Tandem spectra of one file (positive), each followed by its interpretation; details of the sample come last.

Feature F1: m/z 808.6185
264.2685   1 / 294.3148   1 / 307.2983   1 / 390.2740   1 [C20H41NO4P+] / 392.2920   13 / 417.3360   33 [C27H45O3+] / 419.3484   3 / 540.3441   2 [C29H51NO6P+] / 628.6125   1 / 667.5995   12 [C45H79O3+] / 790.6229   2 / 808.6212   100 [C47H87NO7P+ (precursor)]
Result: C47H87NO7P+; most likely C47H86NO7P as [M+H]+. No structure assigned. Class: Glycerophospholipids. Retention time: 482 s.

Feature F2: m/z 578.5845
266.2838   35 [C18H36N+] / 284.2933   5 [C18H38NO+] / 312.3225   10 / 560.5752   24 [C38H74NO+] / 561.5426   1 / 578.5844   100 [C38H76NO2+ (precursor)]
Result: Composition C38H76NO2+; not identified further. Retention time: 485 s.

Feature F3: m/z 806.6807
184.0721   3 [C9H12O4+•] / 252.2683   1 [C17H34N+] / 262.2500   1 / 264.2686   11 [C18H34N+] / 278.2852   2 [C19H36N+] / 282.2818   1 / 415.3277   1 / 444.3262   1 / 614.6108   1 [C38H80NO4+] / 626.6240   7 [C43H80NO+] / 628.6406   1 [C43H82NO+] / 644.6323   3 [C43H82NO2+] / 665.5850   1 / 748.6026   1 / 748.6371   1 / 806.6808   100 [C49H92NO7+ (precursor)]
Result: C49H92NO7+; most likely C49H93NO8 as [M+H-H2O]+. No structure assigned. Retention time: 486 s.

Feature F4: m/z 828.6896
184.0735   3 / 252.2689   5 [C17H34N+] / 264.2682   16 [C18H34N+] / 282.2793   4 / 384.3830   5 [C24H50NO2+] / 618.6154   15 [C41H80NO2+] / 630.6143   45 [C42H80NO2+] / 632.6317   11 [C42H82NO2+] / 648.6251   68 [C42H82NO3+] / 666.6379   9 [C42H84NO4+] / 810.6760   100 [C48H92NO8+] / 828.6877   27 [C48H94NO9+ (precursor)]
Result: Composition C48H94NO9+; not identified further. Class: Sphingolipids. Retention time: 491 s.

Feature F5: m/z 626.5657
325.2728   7 [C20H37O3+] / 327.2883   22 [C20H39O3+] / 339.2885   20 [C21H39O3+] / 341.3073   9 / 591.5301   100 / 609.5319   2 / 626.5691   28 [C38H76NO5+ (precursor)]
Result: diacylglycerol; DG 35:1; C38H72O5; [M+NH4]+. Retention time: 493 s.

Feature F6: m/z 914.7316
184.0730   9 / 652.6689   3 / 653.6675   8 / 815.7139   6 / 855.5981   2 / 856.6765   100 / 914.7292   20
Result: Unknown. Retention time: 507 s.

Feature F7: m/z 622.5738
236.2393   2 / 252.2686   2 / 264.2688   22 [C18H34N+] / 265.2495   3 / 266.2839   5 [C18H36N+] / 282.2753   2 / 328.3168   2 / 337.2719   8 [C21H37O3+] / 339.2885   100 [C21H39O3+] / 340.3815   2 / 604.6007   44 / 605.5543   6 [C39H73O4+] / 622.5744   18 [C39H76NO4+ (precursor)]
Result: Composition C39H76NO4+; not identified further. Class: Glycerolipids. Retention time: 508 s.

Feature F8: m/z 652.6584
266.2846   5 [C18H36N+] / 284.2941   10 [C18H38NO+] / 302.3064   2 / 368.3888   7 [C24H50NO+] / 616.6328   2 / 634.6442   95 / 652.6570   100 [C42H86NO3+ (precursor)]
Result: Formula C42H85NO3 ([M+H]+), rings plus double bonds: 1. No structure assigned. Retention time: 509 s.

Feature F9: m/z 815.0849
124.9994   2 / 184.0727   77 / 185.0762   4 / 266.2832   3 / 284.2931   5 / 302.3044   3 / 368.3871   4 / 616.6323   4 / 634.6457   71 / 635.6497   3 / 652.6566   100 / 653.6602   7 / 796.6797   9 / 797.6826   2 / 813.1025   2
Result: Unknown. Retention time: 511 s.

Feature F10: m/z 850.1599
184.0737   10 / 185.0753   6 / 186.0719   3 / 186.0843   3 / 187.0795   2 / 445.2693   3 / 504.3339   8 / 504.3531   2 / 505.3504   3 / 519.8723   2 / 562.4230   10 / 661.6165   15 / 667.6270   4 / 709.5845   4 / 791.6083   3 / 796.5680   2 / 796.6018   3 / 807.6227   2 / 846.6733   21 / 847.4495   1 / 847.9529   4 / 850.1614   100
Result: No annotation. Retention time: 512 s.

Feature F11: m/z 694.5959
263.2371   2 [C18H31O+] / 339.2909   1 / 393.2973   2 [C24H41O4+] / 395.3149   4 [C24H43O4+] / 395.3492   2 [C25H47O3+] / 397.3304   28 [C24H45O4+] / 407.3118   8 / 409.3300   2 [C25H45O4+] / 421.3301   33 [C26H45O4+] / 423.3448   2 [C26H47O4+] / 521.4472   1 / 575.4999   40 [C37H67O4+] / 579.5271   15 / 589.4974   2 / 589.5193   6 [C38H69O4+] / 603.5306   2 [C39H71O4+] / 659.5954   2 / 676.6425   1 / 676.6864   1 / 677.5700   1 / 692.3792   1 / 694.5958   100 [C42H80NO6+ (precursor)]
Result: C42H80NO6+; most likely C42H76O6 as [M+NH4]+. No structure assigned. Class: Glycerolipids. Retention time: 524 s.

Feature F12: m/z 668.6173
311.2564   8 [C19H35O3+] / 339.2871   20 [C21H39O3+] / 341.2969   4 / 367.3192   5 [C23H43O3+] / 369.3334   31 / 395.3495   2 / 397.3684   13 [C25H49O3+] / 633.5770   100 [C41H77O4+] / 651.5764   4 / 668.6149   39 [C41H82NO5+ (precursor)]
Result: Lipid: DG 38:1 (C41H78O5, [M+NH4]+). Retention time: 534 s.

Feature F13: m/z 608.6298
184.0753   2 / 240.2639   1 / 268.2991   26 [C18H38N+] / 286.3093   4 [C18H40NO+] / 340.3571   8 [C22H46NO+] / 368.3893   1 / 590.4471   2 / 590.6198   29 [C40H80NO+] / 608.6321   100 [C40H82NO2+ (precursor)]
Result: C40H82NO2+; most likely C40H81NO2 as [M+H]+. No structure assigned. Class: Fatty Acyls. Retention time: 536 s.
Ranked candidates for C40H81NO2 [M+H]+: N-[(2S,3R)-3-hydroxyoctadecan-2-yl]docosanamide, CCCCCCCCCCCCCCCCCCCCCC(=O)NC(C)C(O)CCCCCCCCCCCCCCC (0.30); CCCCCCCCCCCCCCCCCCCCCC(=O)NC(CO)CCCCCCCCCCCCCCCC (in silico) (0.05); not listed (0.65)

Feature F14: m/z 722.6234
263.2362   1 / 265.2528   1 / 311.2552   2 / 313.2747   2 [C19H37O3+] / 339.2874   3 [C21H39O3+] / 407.3170   2 [C25H43O4+] / 409.3303   3 [C25H45O4+] / 421.3300   20 [C26H45O4+] / 423.3478   32 [C26H47O4+] / 425.3616   18 [C26H49O4+] / 449.3636   2 [C28H49O4+] / 451.3806   1 / 549.4841   8 [C35H65O4+] / 575.5015   1 / 589.5193   5 [C38H69O4+] / 603.5306   38 [C39H71O4+] / 607.5546   7 / 617.5458   4 [C40H73O4+] / 687.6325   7 / 705.6038   2 [C44H81O6+] / 705.6353   1 / 722.6248   100 [C44H84NO6+ (precursor)]
Result: Level 3: TG 41:2 | C44H80O6 | [M+NH4]+. Retention time: 547 s.

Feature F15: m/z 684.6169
239.2366   3 / 383.3148   12 [C23H43O4+] / 411.3463   88 [C25H47O4+] / 439.3800   4 / 467.4056   5 / 551.5016   56 [C35H67O4+] / 579.5281   9 / 684.6103   100 [C41H82NO6+ (precursor)]
Result: C41H82NO6+; most likely C41H78O6 as [M+NH4]+. No structure assigned. Class: Glycerolipids. Retention time: 549 s.

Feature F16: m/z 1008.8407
264.2682   5 [C18H34N+] / 546.5211   13 / 548.5378   2 / 564.5286   10 / 574.5504   3 / 592.5619   3 / 990.8260   100 [C60H112NO9+] / 1008.8342   29 [C60H114NO10+ (precursor)]
Result: C60H114NO10+; most likely C60H113NO10 as [M+H]+. No structure assigned. Class: Sphingolipids. Retention time: 551 s.
Ranked candidates for C60H113NO10 [M+H]+: CCCCCCC=CCCCCCCCCCC(=O)OC1C(OCC(NC(=O)C(O)CCCCCCCCCCCCCCCC)C(O)C=CCCCCCCCCCCCCC)OC(CO)C(O)C1O (0.50); not listed (0.50)

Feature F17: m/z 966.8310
264.2679   14 [C18H34N+] / 530.5258   8 / 532.5489   2 / 548.5361   24 [C36H70NO2+] / 566.5433   4 / 931.7556   2 / 948.8153   100 [C58H110NO8+] / 966.8264   66 [C58H112NO9+ (precursor)]
Result: C58H112NO9+; most likely C58H111NO9 as [M+H]+. No structure assigned. Retention time: 559 s.
Ranked candidates for C58H111NO9 [M+H]+: CCCCCCCCCCCCCC=CC(O)C(COC1OC(CO)C(O)C(O)C1OC(=O)CCCCCCCCCCCCCCC)NC(=O)CCCCCCCCCCCCCCCCC (in silico) (0.17); CCCCCCCCCCCCCC=CC(O)C(COC1OC(COC(=O)CCCCCCCCCCCCCCC)C(O)C(O)C1O)NC(=O)CCCCCCCCCCCCCCCCC (in silico) (0.03); not listed (0.80)

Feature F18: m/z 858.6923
184.0734   12 [C5H15NO4P+] / 717.6729   51 [C47H89O4+] / 858.6907   100 [C49H97NO8P+ (precursor)]
Result: Composition C49H97NO8P+; not identified further. Class: Glycerophospholipids. Retention time: 562 s.

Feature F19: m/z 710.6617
264.2654   16 / 339.2888   42 [C21H39O3+] / 411.3812   60 [C26H51O3+] / 530.5300   8 / 548.5427   3 / 675.6248   100 [C44H83O4+] / 693.6119   3 / 693.6270   3 / 693.6455   3 / 710.6624   49 [C44H88NO5+ (precursor)]
Result: Fragments are those of a diacylglycerol. Mass fits DG 18:1_23:0, C44H84O5, as [M+NH4]+. Retention time: 564 s.

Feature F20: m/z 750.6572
88.1136   2 / 423.3486   4 [C26H47O4+] / 437.3650   3 [C27H49O4+] / 451.3754   9 [C28H51O4+] / 453.3909   21 [C28H53O4+] / 477.3914   28 [C30H53O4+] / 479.4075   7 [C30H55O4+] / 491.4055   4 / 493.4267   2 [C31H57O4+] / 505.4238   3 [C32H57O4+] / 549.4789   3 / 561.4849   2 [C36H65O4+] / 563.4940   2 / 575.4992   26 [C37H67O4+] / 577.5145   6 / 589.5219   2 [C38H69O4+] / 603.5275   2 / 617.5513   2 [C40H73O4+] / 631.5621   4 [C41H75O4+] / 707.4899   3 / 715.6149   2 / 750.6553   100 [C46H88NO6+ (precursor)]
Result: triacylglycerol; TG 43:2; C46H84O6; [M+NH4]+. Retention time: 564 s.

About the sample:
Species: Mus musculus
Study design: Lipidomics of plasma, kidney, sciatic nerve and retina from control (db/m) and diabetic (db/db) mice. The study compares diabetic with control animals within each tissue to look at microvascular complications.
Health: control
Material: sciatic nerve
Enos background: +/+
Genotype: db/m
Data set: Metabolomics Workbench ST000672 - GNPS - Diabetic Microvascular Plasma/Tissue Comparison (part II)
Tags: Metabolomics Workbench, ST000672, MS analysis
